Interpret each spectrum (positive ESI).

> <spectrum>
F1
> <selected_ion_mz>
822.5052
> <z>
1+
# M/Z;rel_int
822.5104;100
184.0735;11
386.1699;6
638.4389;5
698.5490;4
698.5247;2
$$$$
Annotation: Fragments are those of a phosphatidylcholine. Mass fits PC 40:12, C48H72NO8P, as [M+H]+. Only the total of carbons and double bonds is known. Retention time: 5.1 min.
Peaks: 822.5104: C48H73NO8P+ precursor; 698.5490: C47H72NO3+; 184.0735: C5H15NO4P+

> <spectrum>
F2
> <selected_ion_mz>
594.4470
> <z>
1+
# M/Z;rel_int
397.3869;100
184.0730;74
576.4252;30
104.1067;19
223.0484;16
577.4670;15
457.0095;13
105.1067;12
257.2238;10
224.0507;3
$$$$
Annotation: Level 3: LPC 23:0 | C31H64NO7P | [M+H]+. The spectrum gives chain length, not branching or attachment site. Retention time: 4.7 min.
Peaks: 184.0730: C5H15NO4P+; 104.1067: C5H14NO+

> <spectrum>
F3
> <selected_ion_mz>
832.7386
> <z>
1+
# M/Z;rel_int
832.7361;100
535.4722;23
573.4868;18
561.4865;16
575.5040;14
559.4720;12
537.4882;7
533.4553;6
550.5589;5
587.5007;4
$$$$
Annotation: Ion formula C52H98NO6+; adduct and structure open. Estimated probability 1.00. Retention time: 10.1 min.
Peaks: 832.7361: C52H98NO6+ precursor; 575.5040: C37H67O4+; 573.4868: C37H65O4+; 561.4865: C36H65O4+; 559.4720: C36H63O4+; 550.5589: C36H72NO2+; 537.4882: C34H65O4+; 535.4722: C34H63O4+; 533.4553: C34H61O4+

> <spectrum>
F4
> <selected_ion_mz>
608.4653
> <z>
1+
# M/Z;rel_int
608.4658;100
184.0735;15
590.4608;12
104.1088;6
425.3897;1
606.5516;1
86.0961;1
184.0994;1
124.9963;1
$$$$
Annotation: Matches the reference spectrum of LPC 24:0: C32H66NO7P, ion [M+H]+. The spectrum gives chain length, not branching or attachment site. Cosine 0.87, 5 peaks. Retention time: 5.1 min.
Peaks: 608.4658: C32H67NO7P+ precursor; 184.0735: C5H15NO4P+

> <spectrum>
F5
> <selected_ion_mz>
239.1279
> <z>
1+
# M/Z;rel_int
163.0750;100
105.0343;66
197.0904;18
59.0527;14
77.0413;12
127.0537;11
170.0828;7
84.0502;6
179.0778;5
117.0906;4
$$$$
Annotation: Likely formula C13H18O4 ([M+H]+, ion C13H19O4+). Estimated probability 0.97. Retention time: 0.6 min.
Peaks: 163.0750: C10H11O2+ (C3H8O2 lost); 127.0537: C10H7+; 117.0906: C6H13O2+; 105.0343: C7H5O+
Ranked candidates for C13H18O4 [M+H]+: 1-(2-hydroxypropoxy)propan-2-yl benzoate, CC(O)COCC(C)OC(=O)c1ccccc1 0.18; 1-(1-hydroxypropan-2-yloxy)propan-2-yl benzoate, CC(CO)OCC(C)OC(=O)c1ccccc1 0.05; 2-(2-hydroxypropoxy)propyl benzoate, CC(O)COC(C)COC(=O)c1ccccc1 0.03; 3-(3-hydroxypropoxy)propyl benzoate, O=C(OCCCOCCCO)c1ccccc1 0.03; something else 0.71

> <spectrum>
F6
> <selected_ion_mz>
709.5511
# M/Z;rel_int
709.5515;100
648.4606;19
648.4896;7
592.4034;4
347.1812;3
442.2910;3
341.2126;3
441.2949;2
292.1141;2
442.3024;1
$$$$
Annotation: Not annotated. Retention time: 9.0 min.

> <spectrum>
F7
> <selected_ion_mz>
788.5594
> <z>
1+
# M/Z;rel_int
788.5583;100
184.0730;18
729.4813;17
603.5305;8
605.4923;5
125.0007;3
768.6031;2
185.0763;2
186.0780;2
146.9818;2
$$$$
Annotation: Ion formula C44H80NNaO7P+; adduct and structure open. Estimated probability 0.91. Retention time: 6.6 min.
Peaks: 788.5583: C44H80NNaO7P+ precursor; 729.4813: C41H71NaO7P+ (C3H9N lost); 603.5305: C37H72NaO4+; 146.9818: C2H5NaO4P+

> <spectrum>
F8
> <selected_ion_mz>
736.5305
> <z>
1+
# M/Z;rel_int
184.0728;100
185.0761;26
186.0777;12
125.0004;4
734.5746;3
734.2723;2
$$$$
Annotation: ether phosphatidylcholine; PC O-34:6; C42H74NO7P; [M+H]+. Only the total of carbons and double bonds is known. Retention time: 6.5 min.
Peaks: 184.0728: C5H15NO4P+; 125.0004: C2H6O4P+

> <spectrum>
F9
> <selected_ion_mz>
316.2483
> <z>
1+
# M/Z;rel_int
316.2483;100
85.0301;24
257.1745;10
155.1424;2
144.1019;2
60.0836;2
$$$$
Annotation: Lipid CAR 10:0 (C17H33NO4, [M+H]+), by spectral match. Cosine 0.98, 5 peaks. Retention time: 0.5 min.
Peaks: 316.2483: C17H34NO4+ precursor; 257.1745: C14H25O4+ (C3H9N lost); 155.1424: C10H19O+; 144.1019: C7H14NO2+

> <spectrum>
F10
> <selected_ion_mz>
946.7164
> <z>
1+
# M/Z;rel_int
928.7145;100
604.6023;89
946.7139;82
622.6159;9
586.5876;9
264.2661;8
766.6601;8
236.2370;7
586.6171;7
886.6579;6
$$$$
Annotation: Ion C52H100NO13+; neutral C52H99NO13, RDBE 4; structure open. Retention time: 7.7 min.
Peaks: 946.7139: C52H100NO13+ precursor; 886.6579: C49H92NO12+ (C3H8O lost); 766.6601: C46H88NO7+; 622.6159: C40H80NO3+; 604.6023: C40H78NO2+; 236.2370: C16H30N+

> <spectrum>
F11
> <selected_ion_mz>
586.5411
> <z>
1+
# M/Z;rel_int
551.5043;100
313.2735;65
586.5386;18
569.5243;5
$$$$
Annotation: Best ion formula, uncertain: C35H72NO5+. Retention time: 7.9 min.
Peaks: 586.5386: C35H72NO5+ precursor; 551.5043: C35H67O4+ (H2O + NH3 lost); 313.2735: C19H37O3+

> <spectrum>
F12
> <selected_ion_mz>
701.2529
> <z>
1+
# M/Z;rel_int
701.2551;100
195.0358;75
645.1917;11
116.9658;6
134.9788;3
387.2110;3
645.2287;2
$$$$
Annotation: C30H47N4O9P2S+ fits the precursor and fragments; [M+H]+ of C30H46N4O9P2S. Structure not assigned. Retention time: 1.0 min.
Peaks: 701.2551: C30H47N4O9P2S+ precursor; 645.1917: C26H39N4O9P2S+ (C4H8 lost)

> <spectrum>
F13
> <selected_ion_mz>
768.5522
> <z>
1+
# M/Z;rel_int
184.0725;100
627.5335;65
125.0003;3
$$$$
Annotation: Ion formula C43H79NO8P+; adduct and structure open. Estimated probability 0.97. Retention time: 6.8 min.
Peaks: 627.5335: C41H71O4+; 184.0725: C5H15NO4P+

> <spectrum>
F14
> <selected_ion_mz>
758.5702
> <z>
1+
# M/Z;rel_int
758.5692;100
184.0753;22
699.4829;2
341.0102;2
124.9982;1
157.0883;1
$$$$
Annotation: Likely formula C42H80NO8P ([M+H]+, ion C42H81NO8P+). Estimated probability 0.96. Retention time: 3.5 min.
Peaks: 758.5692: C42H81NO8P+ precursor; 184.0753: C12H10NO+

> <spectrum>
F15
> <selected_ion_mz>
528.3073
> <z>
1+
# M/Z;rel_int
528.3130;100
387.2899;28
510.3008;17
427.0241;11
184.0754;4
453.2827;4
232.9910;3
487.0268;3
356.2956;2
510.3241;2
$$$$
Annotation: The ion is best explained as C27H47NO7P+. Retention time: 1.6 min.
Peaks: 528.3130: C27H47NO7P+ precursor; 510.3008: C27H45NO6P+ (H2O lost); 387.2899: C25H39O3+; 356.2956: C24H38NO+; 184.0754: C12H10NO+

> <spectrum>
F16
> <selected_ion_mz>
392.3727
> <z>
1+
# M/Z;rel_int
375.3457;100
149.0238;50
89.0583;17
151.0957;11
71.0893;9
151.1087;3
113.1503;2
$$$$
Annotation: Likely formula C22H46O4 ([M+NH4]+, ion C22H50NO4+). Estimated probability 0.94. Retention time: 3.8 min.
Peaks: 375.3457: C22H47O4+ (NH3 lost); 151.0957: C6H15O4+
Ranked candidates for C22H46O4 [M+NH4]+: 2-[2-(2-hexadecoxyethoxy)ethoxy]ethanol, CCCCCCCCCCCCCCCCOCCOCCOCCO 0.48; something else 0.52

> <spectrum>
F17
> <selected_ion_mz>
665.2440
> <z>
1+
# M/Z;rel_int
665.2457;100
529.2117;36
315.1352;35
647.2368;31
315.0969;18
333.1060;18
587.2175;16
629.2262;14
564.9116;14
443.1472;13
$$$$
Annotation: Formula C33H39ClF2N2O8 ([M+H]+), rings plus double bonds: 14. No structure assigned. Retention time: 0.4 min.
Peaks: 665.2457: C33H40ClF2N2O8+ precursor; 647.2368: C33H38ClF2N2O7+ (H2O lost); 629.2262: C33H36ClF2N2O6+ (2 H2O lost)

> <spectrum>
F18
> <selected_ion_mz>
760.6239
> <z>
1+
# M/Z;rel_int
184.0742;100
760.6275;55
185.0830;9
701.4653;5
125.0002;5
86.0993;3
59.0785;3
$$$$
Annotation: ether phosphatidylcholine; PC O-35:1; C43H86NO7P; [M+H]+. Retention time: 5.2 min.
Peaks: 760.6275: C43H87NO7P+ precursor; 184.0742: C5H15NO4P+; 125.0002: C2H6O4P+

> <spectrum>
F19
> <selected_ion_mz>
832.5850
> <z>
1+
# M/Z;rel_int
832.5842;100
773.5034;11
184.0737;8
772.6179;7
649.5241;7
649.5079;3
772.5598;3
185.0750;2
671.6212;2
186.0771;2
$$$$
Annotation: [M+H]+ of PC 40:7, C48H82NO8P (rule-based lipid annotation). Sum composition; the individual chains are not resolved. Retention time: 8.5 min.
Peaks: 832.5842: C48H83NO8P+ precursor; 671.6212: C44H81NO3+•; 649.5241: C46H67NO+•; 184.0737: C5H15NO4P+

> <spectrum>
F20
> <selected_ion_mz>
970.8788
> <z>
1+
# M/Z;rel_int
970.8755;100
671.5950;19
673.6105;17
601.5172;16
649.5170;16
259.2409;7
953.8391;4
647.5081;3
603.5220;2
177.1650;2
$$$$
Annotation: Ion formula C62H116NO6+; adduct and structure open. Estimated probability 0.98. Retention time: 10.9 min.
Peaks: 970.8755: C62H116NO6+ precursor; 673.6105: C44H81O4+; 671.5950: C44H79O4+; 601.5172: C39H69O4+; 259.2409: C19H31+

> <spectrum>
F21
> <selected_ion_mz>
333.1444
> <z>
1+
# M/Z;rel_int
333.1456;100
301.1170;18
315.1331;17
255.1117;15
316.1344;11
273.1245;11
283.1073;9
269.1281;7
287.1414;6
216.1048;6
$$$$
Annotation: Best ion formula, uncertain: C17H21N2O5+. May be an in-source fragment. Estimated probability 0.78. Retention time: 0.4 min.
Peaks: 333.1456: C17H21N2O5+ precursor; 315.1331: C17H19N2O4+ (H2O lost); 301.1170: C16H17N2O4+ (CH4O lost); 283.1073: C16H15N2O3+ (CH6O2 lost); 273.1245: C15H17N2O3+ (C2H4O2 lost); 269.1281: C16H17N2O2+ (CH2O2 + H2O lost); 255.1117: C15H15N2O2+ (C2H6O3 lost)

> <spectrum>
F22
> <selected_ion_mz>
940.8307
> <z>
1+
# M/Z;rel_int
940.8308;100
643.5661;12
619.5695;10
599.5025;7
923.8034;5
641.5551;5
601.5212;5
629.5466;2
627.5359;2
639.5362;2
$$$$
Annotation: Ion formula C60H110NO6+; adduct and structure open. Likely class: Glycerolipids. Estimated probability 0.96. Retention time: 10.7 min.
Peaks: 940.8308: C60H110NO6+ precursor; 923.8034: C60H107O6+ (NH3 lost); 643.5661: C42H75O4+; 639.5362: C42H71O4+; 627.5359: C41H71O4+; 601.5212: C39H69O4+; 599.5025: C39H67O4+

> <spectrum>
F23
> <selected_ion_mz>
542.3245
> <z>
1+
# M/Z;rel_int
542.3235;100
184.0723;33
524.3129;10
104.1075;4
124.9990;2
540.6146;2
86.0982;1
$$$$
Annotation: Lipid: LPC 20:5 (C28H48NO7P, [M+H]+). Retention time: 1.1 min.
Peaks: 542.3235: C28H49NO7P+ precursor; 524.3129: C28H47NO6P+ (H2O lost); 184.0723: C9H12O4+•; 124.9990: C2H6O4P+; 104.1075: C5H14NO+

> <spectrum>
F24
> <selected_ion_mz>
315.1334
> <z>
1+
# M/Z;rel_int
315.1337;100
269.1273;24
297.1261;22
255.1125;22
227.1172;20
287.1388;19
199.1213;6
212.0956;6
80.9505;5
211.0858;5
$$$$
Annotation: Ion formula C17H19N2O4+; adduct and structure open. May be an in-source fragment. Estimated probability 1.00. Retention time: 0.4 min.
Peaks: 315.1337: C17H19N2O4+ precursor; 287.1388: C16H19N2O3+ (CO lost); 269.1273: C16H17N2O2+ (CH2O2 lost); 255.1125: C15H15N2O2+ (C2H4O2 lost); 227.1172: C14H15N2O+ (C3H4O3 lost); 212.0956: C13H12N2O+•; 211.0858: C13H11N2O+

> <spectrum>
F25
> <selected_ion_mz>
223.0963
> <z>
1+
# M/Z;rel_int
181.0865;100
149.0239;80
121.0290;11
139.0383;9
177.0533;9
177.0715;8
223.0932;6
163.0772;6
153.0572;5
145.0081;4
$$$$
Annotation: Ion formula C12H15O4+; adduct and structure open. Estimated probability 1.00. Retention time: 0.6 min.
Peaks: 181.0865: C10H13O3+ (C2H2O lost); 149.0239: C8H5O3+ (C4H10O lost); 139.0383: C7H7O3+ (C5H8O lost); 121.0290: C7H5O2+
Ranked candidates for C12H16O5 [M+H-H2O]+: CMPF, CCCc1oc(CCC(=O)O)c(C(=O)O)c1C 0.30; something else 0.70

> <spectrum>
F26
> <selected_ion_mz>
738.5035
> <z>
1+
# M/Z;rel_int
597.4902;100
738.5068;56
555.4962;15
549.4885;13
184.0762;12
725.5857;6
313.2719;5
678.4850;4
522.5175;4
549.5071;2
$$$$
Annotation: Ion formula C41H73NO8P+; adduct and structure open. Likely class: Glycerophospholipids. Estimated probability 0.99. Retention time: 6.0 min.
Peaks: 738.5068: C41H73NO8P+ precursor; 678.4850: C39H69NO6P+ (C2H4O2 lost); 597.4902: C39H65O4+; 555.4962: C34H67O5+; 549.4885: C35H65O4+; 184.0762: C12H10NO+

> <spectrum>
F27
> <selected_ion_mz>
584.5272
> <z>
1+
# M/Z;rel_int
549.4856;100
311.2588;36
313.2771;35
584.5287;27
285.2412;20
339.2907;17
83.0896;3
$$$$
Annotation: Ion formula C35H70NO5+; adduct and structure open. Estimated probability 1.00. Retention time: 7.5 min.
Peaks: 584.5287: C35H70NO5+ precursor; 549.4856: C35H65O4+ (H2O + NH3 lost); 339.2907: C21H39O3+; 313.2771: C22H35N+•; 311.2588: C19H35O3+; 285.2412: C17H33O3+

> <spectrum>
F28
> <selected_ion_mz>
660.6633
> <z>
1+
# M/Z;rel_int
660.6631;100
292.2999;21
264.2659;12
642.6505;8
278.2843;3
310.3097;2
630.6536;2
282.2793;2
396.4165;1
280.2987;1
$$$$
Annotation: Likely formula C44H87NO3 ([M+H-H2O]+, ion C44H86NO2+). Estimated probability 0.97. Retention time: 9.3 min.
Peaks: 660.6631: C44H86NO2+ precursor; 630.6536: C43H84NO+ (CH2O lost); 310.3097: C20H40NO+; 292.2999: C20H38N+; 282.2793: C18H36NO+; 280.2987: C19H38N+; 278.2843: C19H36N+

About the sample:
Organism listed for the study: Homo sapiens/Rattus norvegicus
Study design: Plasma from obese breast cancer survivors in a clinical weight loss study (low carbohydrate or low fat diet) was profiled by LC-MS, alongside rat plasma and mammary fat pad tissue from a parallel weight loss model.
Method: QTOF positive mode
Title: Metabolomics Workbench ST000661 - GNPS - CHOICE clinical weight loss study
